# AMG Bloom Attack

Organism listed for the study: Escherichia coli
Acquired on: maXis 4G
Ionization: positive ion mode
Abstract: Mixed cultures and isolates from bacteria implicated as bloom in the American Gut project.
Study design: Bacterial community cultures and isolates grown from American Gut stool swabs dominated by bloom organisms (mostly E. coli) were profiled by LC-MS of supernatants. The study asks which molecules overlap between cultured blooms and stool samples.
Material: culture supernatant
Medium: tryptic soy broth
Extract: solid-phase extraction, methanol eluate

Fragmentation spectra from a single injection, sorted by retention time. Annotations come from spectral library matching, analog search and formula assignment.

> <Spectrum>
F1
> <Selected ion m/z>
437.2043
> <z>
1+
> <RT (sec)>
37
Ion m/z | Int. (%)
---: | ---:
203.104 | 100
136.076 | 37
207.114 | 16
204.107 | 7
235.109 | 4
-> Ion C20H29N4O7+, likely [M+H]+ of C20H28N4O7; structure open. Class: Polypeptides. Confidence 0.95.
Fragment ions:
- 136.076 C8H10NO+
- 203.104 C8H15N2O4+
- 207.114 C11H15N2O2+
Ranked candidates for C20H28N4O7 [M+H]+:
- CC(N)C(=O)NC(Cc1ccc(O)cc1)C(=O)N1CCCC1C(=O)NC(CO)C(=O)O (in silico), p=0.21
- not listed, p=0.79

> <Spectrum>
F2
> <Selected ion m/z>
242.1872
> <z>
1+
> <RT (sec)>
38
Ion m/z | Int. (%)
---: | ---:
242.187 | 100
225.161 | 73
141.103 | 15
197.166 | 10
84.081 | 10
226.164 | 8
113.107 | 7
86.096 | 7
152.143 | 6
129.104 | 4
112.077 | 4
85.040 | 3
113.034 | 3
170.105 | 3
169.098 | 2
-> Ion C12H24N3O2+, likely [M+H]+ of C12H23N3O2; structure open. Confidence 0.74.
Fragment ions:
- 84.081 C5H10N+
- 85.040 C3H5N2O+
- 86.096 C5H12N+
- 112.077 C6H10NO+
- 113.107 C6H13N2+
- 129.104 C6H13N2O+
- 141.103 C7H13N2O+
- 152.143 C10H18N+ (loss of C2H6N2O2)
- 197.166 C11H21N2O+ (loss of CH3NO)
- 225.161 C12H21N2O2+ (loss of NH3)
- 242.187 C12H24N3O2+ (precursor)
Ranked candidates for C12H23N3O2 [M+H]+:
- 3-(4-aminobutyl)-6-(2-methylpropyl)piperazine-2,5-dione, CC(C)CC1NC(=O)C(CCCCN)NC1=O, p=0.40
- 3-(4-aminobutyl)-6-[(2S)-butan-2-yl]piperazine-2,5-dione, CCC(C)C1NC(=O)C(CCCCN)NC1=O (in silico), p=0.10
- not listed, p=0.50

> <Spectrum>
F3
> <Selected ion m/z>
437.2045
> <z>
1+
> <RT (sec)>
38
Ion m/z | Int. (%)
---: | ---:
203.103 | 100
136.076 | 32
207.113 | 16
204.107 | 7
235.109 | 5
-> Ion C20H29N4O7+, likely [M+H]+ of C20H28N4O7; structure open. Class: Polypeptides. Confidence 0.95.
Fragment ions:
- 136.076 C8H10NO+
- 203.103 C8H15N2O4+
- 207.113 C11H15N2O2+
- 235.109 C12H15N2O3+
Ranked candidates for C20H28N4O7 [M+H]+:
- CC(N)C(=O)NC(Cc1ccc(O)cc1)C(=O)N1CCCC1C(=O)NC(CO)C(=O)O (in silico), p=0.21
- not listed, p=0.79

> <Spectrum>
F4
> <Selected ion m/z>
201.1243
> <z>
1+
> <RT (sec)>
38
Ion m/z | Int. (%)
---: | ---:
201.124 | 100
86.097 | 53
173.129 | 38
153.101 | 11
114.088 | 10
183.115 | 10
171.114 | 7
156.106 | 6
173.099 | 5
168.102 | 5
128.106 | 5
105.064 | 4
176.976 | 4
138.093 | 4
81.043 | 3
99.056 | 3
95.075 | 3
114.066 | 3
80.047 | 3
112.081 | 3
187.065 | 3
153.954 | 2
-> Ion C9H17N2O3+, likely [M+H]+ of C9H16N2O3; structure open. Confidence 0.92.
Fragment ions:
- 81.043 C4H5N2+
- 86.097 C5H12N+
- 99.056 C4H7N2O+
- 128.106 C7H14NO+ (loss of C2H3NO2)
- 153.101 C8H13N2O+ (loss of CH4O2)
- 171.114 C8H15N2O2+ (loss of CH2O)
- 173.129 C8H17N2O2+ (loss of CO)
- 201.124 C9H17N2O3+ (precursor)
Ranked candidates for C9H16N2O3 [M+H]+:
- CC(C)CC1N=C(O)C(CO)N=C1O, p=0.30
- Cyclo-(Ile-Ser), CCC(C)C1NC(=O)C(CO)NC1=O, p=0.26
- not listed, p=0.44

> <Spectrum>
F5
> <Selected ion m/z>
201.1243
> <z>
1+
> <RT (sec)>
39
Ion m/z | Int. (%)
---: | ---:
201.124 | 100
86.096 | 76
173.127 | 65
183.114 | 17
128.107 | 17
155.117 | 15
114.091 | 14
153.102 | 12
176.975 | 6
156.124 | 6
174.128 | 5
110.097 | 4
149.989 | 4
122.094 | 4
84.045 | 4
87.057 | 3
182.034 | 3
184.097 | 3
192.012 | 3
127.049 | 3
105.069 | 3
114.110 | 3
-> Ion C9H17N2O3+, likely [M+H]+ of C9H16N2O3; structure open. Class: Carboxylic acids and derivatives. Confidence 0.92.
Fragment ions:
- 84.045 C4H6NO+
- 86.096 C5H12N+
- 87.057 C3H7N2O+
- 110.097 C7H12N+ (loss of C2H5NO3)
- 114.091 C6H12NO+ (loss of C3H5NO2)
- 127.049 C5H7N2O2+ (loss of C4H10O)
- 128.107 C7H14NO+ (loss of C2H3NO2)
- 153.102 C8H13N2O+ (loss of CH4O2)
- 155.117 C8H15N2O+ (loss of CH2O2)
- 173.127 C8H17N2O2+ (loss of CO)
- 183.114 C9H15N2O2+ (loss of H2O)
- 184.097 C9H14NO3+ (loss of NH3)
- 201.124 C9H17N2O3+ (precursor)
Ranked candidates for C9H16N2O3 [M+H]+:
- CC(C)CC1N=C(O)C(CO)N=C1O, p=0.30
- Cyclo-(Ile-Ser), CCC(C)C1NC(=O)C(CO)NC1=O, p=0.26
- not listed, p=0.44

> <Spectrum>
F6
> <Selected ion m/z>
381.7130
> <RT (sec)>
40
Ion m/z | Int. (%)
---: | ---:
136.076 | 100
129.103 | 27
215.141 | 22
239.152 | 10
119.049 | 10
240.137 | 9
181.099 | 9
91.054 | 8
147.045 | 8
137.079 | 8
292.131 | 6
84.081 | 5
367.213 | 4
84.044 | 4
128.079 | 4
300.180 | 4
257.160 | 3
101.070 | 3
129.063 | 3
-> Not annotated.

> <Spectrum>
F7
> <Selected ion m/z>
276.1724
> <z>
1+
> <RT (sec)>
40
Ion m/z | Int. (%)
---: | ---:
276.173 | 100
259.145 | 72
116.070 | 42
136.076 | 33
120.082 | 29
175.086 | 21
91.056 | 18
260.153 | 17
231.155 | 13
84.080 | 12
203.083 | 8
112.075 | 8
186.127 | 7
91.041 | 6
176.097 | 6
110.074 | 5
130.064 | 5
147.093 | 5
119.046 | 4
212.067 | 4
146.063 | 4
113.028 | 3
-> Ion formula C15H22N3O2+; adduct and structure open. Class: Carboxylic acids and derivatives. Confidence 1.00.
Fragment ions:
- 84.080 C5H10N+
- 112.075 C6H10NO+
- 116.070 C5H10NO2+
- 120.082 C8H10N+
- 130.064 C9H8N+
- 136.076 C8H10NO+
- 147.093 C9H11N2+
- 175.086 C10H11N2O+
- 186.127 C13H16N+ (loss of C2H6N2O2)
- 203.083 C11H11N2O2+ (loss of C4H11N)
- 259.145 C15H19N2O2+ (loss of NH3)
- 276.173 C15H22N3O2+ (precursor)
Ranked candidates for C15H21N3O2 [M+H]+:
- 3-(4-aminobutyl)-6-benzylpiperazine-2,5-dione, NCCCCC1NC(=O)C(Cc2ccccc2)NC1=O, p=0.41
- not listed, p=0.59

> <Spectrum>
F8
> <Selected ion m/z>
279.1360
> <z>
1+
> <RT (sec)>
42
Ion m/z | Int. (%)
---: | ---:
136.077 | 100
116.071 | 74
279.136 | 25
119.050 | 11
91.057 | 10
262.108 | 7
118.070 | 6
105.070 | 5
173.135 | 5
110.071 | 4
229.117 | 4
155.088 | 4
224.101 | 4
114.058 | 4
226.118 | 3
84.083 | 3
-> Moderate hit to tyrosyl-proline, C(c1ccc(O)cc1)C(N)C(=O)N1CCCC1C(=O)O; C14H18N2O4 as [M+H]+. The formula is firmer than the structure. (Carboxylic acids and derivatives).
Fragment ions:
- 116.071 C5H10NO2+
- 119.050 C8H7O+
- 136.077 C8H10NO+
- 262.108 C14H16NO4+ (loss of NH3)
- 279.136 C14H19N2O4+ (precursor)

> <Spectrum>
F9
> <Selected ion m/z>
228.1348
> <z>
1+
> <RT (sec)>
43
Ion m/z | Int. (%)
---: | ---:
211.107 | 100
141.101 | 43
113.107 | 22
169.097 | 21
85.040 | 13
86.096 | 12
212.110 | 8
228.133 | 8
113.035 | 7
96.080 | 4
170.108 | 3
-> Ion C10H18N3O3+, likely [M+H]+ of C10H17N3O3; structure open. Class: Carboxylic acids and derivatives. Confidence 0.90.
Fragment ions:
- 85.040 C3H5N2O+
- 86.096 C5H12N+
- 96.080 C6H10N+
- 113.035 C4H5N2O2+
- 113.107 C6H13N2+
- 141.101 C7H13N2O+ (loss of C3H5NO2)
- 169.097 C8H13N2O2+ (loss of C2H5NO)
- 211.107 C10H15N2O3+ (loss of NH3)
- 228.133 C10H18N3O3+ (precursor)
Ranked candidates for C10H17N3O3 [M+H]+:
- Cordycedipeptide A, CCC(C)C1NC(=O)C(CC(N)=O)NC1=O, p=0.39
- CC(C)CC1NC(=O)C(CC(N)=O)NC1=O, p=0.20
- not listed, p=0.41

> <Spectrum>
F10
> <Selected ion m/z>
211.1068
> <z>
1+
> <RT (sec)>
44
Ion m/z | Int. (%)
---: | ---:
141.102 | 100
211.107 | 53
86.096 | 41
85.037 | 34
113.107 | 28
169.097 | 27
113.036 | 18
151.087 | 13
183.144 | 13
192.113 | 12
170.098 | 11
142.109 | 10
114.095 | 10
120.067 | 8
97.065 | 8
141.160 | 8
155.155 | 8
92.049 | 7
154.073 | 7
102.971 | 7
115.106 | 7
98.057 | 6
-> Ion formula C10H15N2O3+; adduct and structure open. Confidence 0.99.
Fragment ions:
- 86.096 C5H12N+
- 92.049 C6H6N+
- 97.065 C6H9O+
- 113.107 C6H13N2+ (loss of C4H2O3)
- 141.102 C7H13N2O+ (loss of C3H2O2)
- 151.087 C8H11N2O+ (loss of C2H4O2)
- 169.097 C8H13N2O2+ (loss of C2H2O)
- 211.107 C10H15N2O3+ (precursor)

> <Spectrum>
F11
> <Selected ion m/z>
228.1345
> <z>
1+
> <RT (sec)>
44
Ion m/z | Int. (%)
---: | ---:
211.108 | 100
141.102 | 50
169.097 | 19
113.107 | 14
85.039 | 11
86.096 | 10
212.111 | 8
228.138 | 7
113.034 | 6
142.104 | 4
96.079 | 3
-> Ion C10H18N3O3+, likely [M+H]+ of C10H17N3O3; structure open. Confidence 0.90.
Fragment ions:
- 85.039 C3H5N2O+
- 86.096 C5H12N+
- 113.034 C4H5N2O2+
- 113.107 C6H13N2+
- 141.102 C7H13N2O+ (loss of C3H5NO2)
- 169.097 C8H13N2O2+ (loss of C2H5NO)
- 211.108 C10H15N2O3+ (loss of NH3)
Ranked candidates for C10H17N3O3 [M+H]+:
- Cordycedipeptide A, CCC(C)C1NC(=O)C(CC(N)=O)NC1=O, p=0.39
- CC(C)CC1NC(=O)C(CC(N)=O)NC1=O, p=0.20
- not listed, p=0.41

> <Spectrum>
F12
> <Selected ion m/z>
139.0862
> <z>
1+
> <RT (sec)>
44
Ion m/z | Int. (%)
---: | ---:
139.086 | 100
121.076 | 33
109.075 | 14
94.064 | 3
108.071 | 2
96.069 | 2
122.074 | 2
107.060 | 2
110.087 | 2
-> Ion C7H11N2O+, likely [M+H]+ of C7H10N2O; structure open. Confidence 0.92.
Fragment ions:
- 94.064 C6H8N+ (loss of CH3NO)
- 107.060 C6H7N2+ (loss of CH4O)
- 109.075 C6H9N2+ (loss of CH2O)
- 121.076 C7H9N2+ (loss of H2O)
- 139.086 C7H11N2O+ (precursor)
Ranked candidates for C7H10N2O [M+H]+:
- 2-(3-methylpyrazin-2-yl)ethanol, Cc1nccnc1CCO, p=0.23
- 2-(6-methylpyrazin-2-yl)ethanol, Cc1cncc(CCO)n1, p=0.21
- 2-(5-methylpyrazin-2-yl)ethanol, Cc1cnc(CCO)cn1, p=0.05
- 3-(2-methyl-1H-imidazol-5-yl)prop-2-en-1-ol, Cc1ncc(C=CCO)[nH]1, p=0.03
- not listed, p=0.48

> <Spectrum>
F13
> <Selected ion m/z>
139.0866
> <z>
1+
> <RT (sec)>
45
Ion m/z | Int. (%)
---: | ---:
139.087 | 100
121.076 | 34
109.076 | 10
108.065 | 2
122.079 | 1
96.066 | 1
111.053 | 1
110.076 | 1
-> Ion C7H11N2O+, likely [M+H]+ of C7H10N2O; structure open. Confidence 0.93.
Fragment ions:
- 109.076 C6H9N2+ (loss of CH2O)
- 121.076 C7H9N2+ (loss of H2O)
- 139.087 C7H11N2O+ (precursor)
Ranked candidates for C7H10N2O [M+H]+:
- 2-(3-methylpyrazin-2-yl)ethanol, Cc1nccnc1CCO, p=0.24
- 2-(6-methylpyrazin-2-yl)ethanol, Cc1cncc(CCO)n1, p=0.21
- 2-(5-methylpyrazin-2-yl)ethanol, Cc1cnc(CCO)cn1, p=0.05
- 3-(2-methyl-1H-imidazol-5-yl)prop-2-en-1-ol, Cc1ncc(C=CCO)[nH]1, p=0.03
- not listed, p=0.47

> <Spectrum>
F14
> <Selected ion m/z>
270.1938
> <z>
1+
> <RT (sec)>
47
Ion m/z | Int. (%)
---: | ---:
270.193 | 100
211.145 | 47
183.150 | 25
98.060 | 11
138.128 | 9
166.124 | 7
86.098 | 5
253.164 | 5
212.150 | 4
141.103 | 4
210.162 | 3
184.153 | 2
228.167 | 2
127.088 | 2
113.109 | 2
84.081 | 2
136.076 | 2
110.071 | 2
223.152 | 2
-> Ion C12H24N5O2+, likely [M+H]+ of C12H23N5O2; structure open. Class: Carboxylic acids and derivatives. Confidence 0.96.
Fragment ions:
- 98.060 C5H8NO+
- 138.128 C9H16N+
- 141.103 C7H13N2O+
- 166.124 C10H16NO+
- 183.150 C10H19N2O+ (loss of C2H5N3O)
- 211.145 C11H19N2O2+ (loss of CH5N3)
- 253.164 C12H21N4O2+ (loss of NH3)
- 270.193 C12H24N5O2+ (precursor)
Ranked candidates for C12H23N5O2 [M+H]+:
- cyclo(L-Leu-Arg), CC(C)CC1NC(=O)C(CCCNC(=N)N)NC1=O, p=0.44
- CCC(C)C1NC(=O)C(CCCNC(=N)N)NC1=O (in silico), p=0.07
- not listed, p=0.49

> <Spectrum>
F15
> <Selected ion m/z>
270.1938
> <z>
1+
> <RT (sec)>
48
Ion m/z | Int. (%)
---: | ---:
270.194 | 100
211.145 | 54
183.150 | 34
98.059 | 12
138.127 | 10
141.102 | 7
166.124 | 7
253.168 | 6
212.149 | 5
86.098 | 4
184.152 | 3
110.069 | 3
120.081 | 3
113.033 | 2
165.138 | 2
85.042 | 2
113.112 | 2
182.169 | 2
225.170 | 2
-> Ion C12H24N5O2+, likely [M+H]+ of C12H23N5O2; structure open. Class: Carboxylic acids and derivatives. Confidence 0.96.
Fragment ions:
- 86.098 C5H12N+
- 98.059 C5H8NO+
- 110.069 C5H8N3+
- 120.081 C8H10N+
- 138.127 C9H16N+
- 141.102 C7H13N2O+
- 165.138 C10H17N2+
- 166.124 C10H16NO+
- 183.150 C10H19N2O+ (loss of C2H5N3O)
- 211.145 C11H19N2O2+ (loss of CH5N3)
- 253.168 C12H21N4O2+ (loss of NH3)
- 270.194 C12H24N5O2+ (precursor)
Ranked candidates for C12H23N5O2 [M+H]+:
- cyclo(L-Leu-Arg), CC(C)CC1NC(=O)C(CCCNC(=N)N)NC1=O, p=0.44
- CCC(C)C1NC(=O)C(CCCNC(=N)N)NC1=O (in silico), p=0.07
- not listed, p=0.49

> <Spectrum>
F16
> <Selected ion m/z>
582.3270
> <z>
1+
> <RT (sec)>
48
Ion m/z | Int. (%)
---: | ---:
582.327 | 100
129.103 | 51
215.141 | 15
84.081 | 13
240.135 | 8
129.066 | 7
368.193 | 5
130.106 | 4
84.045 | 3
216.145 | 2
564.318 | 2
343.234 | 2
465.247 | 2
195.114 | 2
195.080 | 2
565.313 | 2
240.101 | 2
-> Ion C26H44N7O8+, likely [M+H]+ of C26H43N7O8; structure open. Class: Polypeptides. Confidence 0.99.
Fragment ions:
- 84.045 C4H6NO+
- 84.081 C5H10N+
- 129.066 C5H9N2O2+
- 129.103 C6H13N2O+
- 368.193 C16H26N5O5+
- 582.327 C26H44N7O8+ (precursor)

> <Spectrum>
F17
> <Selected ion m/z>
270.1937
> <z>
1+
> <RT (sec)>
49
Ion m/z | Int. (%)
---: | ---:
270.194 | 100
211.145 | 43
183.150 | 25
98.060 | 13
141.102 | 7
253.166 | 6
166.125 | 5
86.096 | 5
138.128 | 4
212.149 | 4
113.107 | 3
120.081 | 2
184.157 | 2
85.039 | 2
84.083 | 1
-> Ion C12H24N5O2+, likely [M+H]+ of C12H23N5O2; structure open. Class: Carboxylic acids and derivatives. Confidence 0.97.
Fragment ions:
- 85.039 C3H5N2O+
- 86.096 C5H12N+
- 98.060 C5H8NO+
- 113.107 C6H13N2+
- 120.081 C8H10N+
- 138.128 C9H16N+
- 141.102 C7H13N2O+
- 183.150 C10H19N2O+ (loss of C2H5N3O)
- 211.145 C11H19N2O2+ (loss of CH5N3)
- 253.166 C12H21N4O2+ (loss of NH3)
- 270.194 C12H24N5O2+ (precursor)
Ranked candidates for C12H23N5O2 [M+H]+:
- cyclo(L-Leu-Arg), CC(C)CC1NC(=O)C(CCCNC(=N)N)NC1=O, p=0.44
- CCC(C)C1NC(=O)C(CCCNC(=N)N)NC1=O (in silico), p=0.07
- not listed, p=0.49

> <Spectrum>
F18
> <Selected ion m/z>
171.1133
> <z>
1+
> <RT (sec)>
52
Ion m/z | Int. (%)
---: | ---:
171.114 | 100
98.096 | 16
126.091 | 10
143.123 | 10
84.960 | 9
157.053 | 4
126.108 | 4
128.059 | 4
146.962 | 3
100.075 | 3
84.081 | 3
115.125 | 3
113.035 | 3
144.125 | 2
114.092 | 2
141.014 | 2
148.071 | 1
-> Ion C8H15N2O2+, likely [M+H]+ of C8H14N2O2; structure open. Class: Carboxylic acids and derivatives. Confidence 0.91.
Fragment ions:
- 84.081 C5H10N+ (loss of C3H5NO2)
- 98.096 C6H12N+ (loss of C2H3NO2)
- 100.075 C5H10NO+ (loss of C3H5NO)
- 113.035 C4H5N2O2+ (loss of C4H10)
- 114.092 C6H12NO+ (loss of C2H3NO)
- 126.091 C7H12NO+ (loss of CH3NO)
- 171.114 C8H15N2O2+ (precursor)
Ranked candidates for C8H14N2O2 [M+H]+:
- Levetiracetam, CCC(C(N)=O)N1CCCC1=O, p=0.43
- 2-methyl-5-propan-2-yl-2,5-dihydropyrazine-3,6-diol, CC1N=C(O)C(C(C)C)N=C1O, p=0.29
- 2,5-dimethylpiperazine-1,4-dicarbaldehyde, CC1CN(C=O)C(C)CN1C=O, p=0.03
- not listed, p=0.25

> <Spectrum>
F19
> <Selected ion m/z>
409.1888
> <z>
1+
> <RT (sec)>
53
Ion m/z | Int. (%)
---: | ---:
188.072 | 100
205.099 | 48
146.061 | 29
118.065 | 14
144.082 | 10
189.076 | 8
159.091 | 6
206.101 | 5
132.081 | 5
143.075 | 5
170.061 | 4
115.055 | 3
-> Ion formula C22H25N4O4+; adduct and structure open. Confidence 0.99.
Fragment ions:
- 118.065 C8H8N+
- 132.081 C9H10N+
- 144.082 C10H10N+
- 146.061 C9H8NO+
- 159.091 C10H11N2+
- 170.061 C11H8NO+
- 188.072 C11H10NO2+
- 205.099 C11H13N2O2+
Ranked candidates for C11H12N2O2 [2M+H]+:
- Tryptophan, NC(Cc1c[nH]c2ccccc12)C(=O)O, p=0.30
- not listed, p=0.70

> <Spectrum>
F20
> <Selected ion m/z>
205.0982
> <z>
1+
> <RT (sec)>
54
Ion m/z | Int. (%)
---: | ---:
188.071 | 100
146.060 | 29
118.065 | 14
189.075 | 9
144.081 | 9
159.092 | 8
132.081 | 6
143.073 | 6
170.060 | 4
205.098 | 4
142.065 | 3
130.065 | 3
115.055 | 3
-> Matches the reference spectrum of Tryptophan. Formula C11H12N2O2, ion [M+H]+, structure NC(Cc1c[nH]c2ccccc12)C(=O)O. Alternative with the same formula: O=C(O)CNCc1c[nH]c2ccccc12.
Fragment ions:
- 115.055 C9H7+ (loss of C2H6N2O2)
- 118.065 C8H8N+ (loss of C3H5NO2)
- 130.065 C9H8N+ (loss of C2H5NO2)
- 132.081 C9H10N+ (loss of C2H3NO2)
- 142.065 C10H8N+ (loss of CH5NO2)
- 144.081 C10H10N+ (loss of CH3NO2)
- 146.060 C9H8NO+ (loss of C2H5NO)
- 159.092 C10H11N2+ (loss of CH2O2)
- 170.060 C11H8NO+ (loss of H2O + NH3)
- 188.071 C11H10NO2+ (loss of NH3)
- 205.098 C11H13N2O2+ (precursor)

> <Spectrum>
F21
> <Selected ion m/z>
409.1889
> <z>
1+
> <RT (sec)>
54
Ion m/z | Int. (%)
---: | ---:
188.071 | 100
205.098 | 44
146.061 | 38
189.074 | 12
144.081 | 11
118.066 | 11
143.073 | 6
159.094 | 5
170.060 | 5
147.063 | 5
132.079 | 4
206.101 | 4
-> Ion formula C22H25N4O4+; adduct and structure open. Class: Indoles and derivatives. Confidence 0.99.
Fragment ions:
- 118.066 C8H8N+
- 144.081 C10H10N+
- 146.061 C9H8NO+
- 170.060 C11H8NO+
- 188.071 C11H10NO2+
- 205.098 C11H13N2O2+
Ranked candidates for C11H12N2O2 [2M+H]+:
- Tryptophan, NC(Cc1c[nH]c2ccccc12)C(=O)O, p=0.30
- not listed, p=0.70

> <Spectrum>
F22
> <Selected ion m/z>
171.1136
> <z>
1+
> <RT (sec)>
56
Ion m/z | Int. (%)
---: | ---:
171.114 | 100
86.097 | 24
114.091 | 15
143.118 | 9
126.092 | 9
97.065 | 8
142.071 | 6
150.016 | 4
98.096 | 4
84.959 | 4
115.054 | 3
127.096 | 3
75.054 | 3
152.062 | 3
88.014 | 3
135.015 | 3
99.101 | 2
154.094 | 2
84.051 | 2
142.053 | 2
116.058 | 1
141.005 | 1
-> Ion C8H15N2O2+, likely [M+H]+ of C8H14N2O2; structure open. Class: Carboxylic acids and derivatives. Confidence 0.95.
Fragment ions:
- 75.054 C2H7N2O+ (loss of C6H8O)
- 86.097 C5H12N+ (loss of C3H3NO2)
- 97.065 C6H9O+ (loss of C2H6N2O)
- 98.096 C6H12N+ (loss of C2H3NO2)
- 114.091 C6H12NO+ (loss of C2H3NO)
- 126.092 C7H12NO+ (loss of CH3NO)
- 143.118 C7H15N2O+ (loss of CO)
- 171.114 C8H15N2O2+ (precursor)
Ranked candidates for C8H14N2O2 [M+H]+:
- CCC(C)C1NC(=O)CNC1=O, p=0.19
- 3-(2-methylpropyl)piperazine-2,5-dione, CC(C)CC1NC(=O)CNC1=O, p=0.09
- 3,3-diethylpiperazine-2,5-dione, CCC1(CC)NC(=O)CNC1=O, p=0.05
- not listed, p=0.67

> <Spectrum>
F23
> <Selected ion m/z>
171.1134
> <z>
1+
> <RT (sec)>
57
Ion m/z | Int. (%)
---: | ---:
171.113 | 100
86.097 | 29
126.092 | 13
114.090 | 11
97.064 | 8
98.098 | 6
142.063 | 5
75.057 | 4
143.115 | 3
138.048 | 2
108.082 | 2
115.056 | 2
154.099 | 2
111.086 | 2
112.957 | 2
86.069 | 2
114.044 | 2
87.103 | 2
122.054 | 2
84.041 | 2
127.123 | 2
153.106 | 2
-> Ion C8H15N2O2+, likely [M+H]+ of C8H14N2O2; structure open. Confidence 0.95.
Fragment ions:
- 86.097 C5H12N+ (loss of C3H3NO2)
- 97.064 C6H9O+ (loss of C2H6N2O)
- 98.098 C6H12N+ (loss of C2H3NO2)
- 108.082 C7H10N+ (loss of CH5NO2)
- 114.090 C6H12NO+ (loss of C2H3NO)
- 126.092 C7H12NO+ (loss of CH3NO)
- 127.123 C7H15N2+ (loss of CO2)
- 171.113 C8H15N2O2+ (precursor)
Ranked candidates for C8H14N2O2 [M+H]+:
- CCC(C)C1NC(=O)CNC1=O, p=0.12
- 3-(2-methylpropyl)piperazine-2,5-dione, CC(C)CC1NC(=O)CNC1=O, p=0.11
- 3,3-diethylpiperazine-2,5-dione, CCC1(CC)NC(=O)CNC1=O, p=0.11
- 5,5-diethyl-1,3-diazinane-4,6-dione, CCC1(CC)C(=O)NCNC1=O, p=0.05
- not listed, p=0.61

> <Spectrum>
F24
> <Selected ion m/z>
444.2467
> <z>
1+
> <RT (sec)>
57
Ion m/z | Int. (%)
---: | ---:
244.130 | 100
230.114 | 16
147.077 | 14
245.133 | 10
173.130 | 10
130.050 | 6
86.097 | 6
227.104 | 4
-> Ion C19H34N5O7+, likely [M+H]+ of C19H33N5O7; structure open. Confidence 0.99.
Fragment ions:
- 86.097 C5H12N+
- 130.050 C5H8NO3+
- 147.077 C5H11N2O3+
- 173.130 C8H17N2O2+
- 230.114 C9H16N3O4+
Ranked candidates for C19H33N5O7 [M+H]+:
- CCC(C)C(NC(=O)C(N)CO)C(=O)N1CCCC1C(=O)NC(CCC(N)=O)C(=O)O (in silico), p=0.13
- CC(C)CC(NC(=O)C(N)CO)C(=O)N1CCCC1C(=O)NC(CCC(N)=O)C(=O)O (in silico), p=0.06
- not listed, p=0.81

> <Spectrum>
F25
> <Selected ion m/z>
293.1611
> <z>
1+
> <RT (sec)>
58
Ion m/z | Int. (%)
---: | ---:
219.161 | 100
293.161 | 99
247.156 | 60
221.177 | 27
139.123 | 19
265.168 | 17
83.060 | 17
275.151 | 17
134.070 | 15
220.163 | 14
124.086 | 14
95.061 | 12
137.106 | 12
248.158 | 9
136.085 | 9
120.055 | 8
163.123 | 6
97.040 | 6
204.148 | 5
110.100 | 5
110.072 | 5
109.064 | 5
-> Ion formula C14H21N4O3+; adduct and structure open. Class: Carboxylic acids and derivatives. Confidence 0.99.
Fragment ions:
- 83.060 C4H7N2+
- 95.061 C5H7N2+
- 97.040 C4H5N2O+
- 109.064 C7H9O+
- 110.072 C5H8N3+
- 120.055 C6H6N3+
- 124.086 C6H10N3+
- 134.070 C7H8N3+
- 136.085 C7H10N3+
- 137.106 C8H13N2+
- 139.123 C8H15N2+
- 163.123 C10H15N2+
- 204.148 C12H18N3+ (loss of C2H3NO3)
- 219.161 C12H19N4+ (loss of C2H2O3)
- 221.177 C12H21N4+ (loss of C2O3)
- 247.156 C13H19N4O+ (loss of CH2O2)
- 265.168 C13H21N4O2+ (loss of CO)
- 275.151 C14H19N4O2+ (loss of H2O)
- 293.161 C14H21N4O3+ (precursor)
Ranked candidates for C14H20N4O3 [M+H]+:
- CC(C)CC1NC=CN(C(Cc2cnc[nH]2)C(=O)O)C1=O (in silico), p=0.10
- not listed, p=0.90
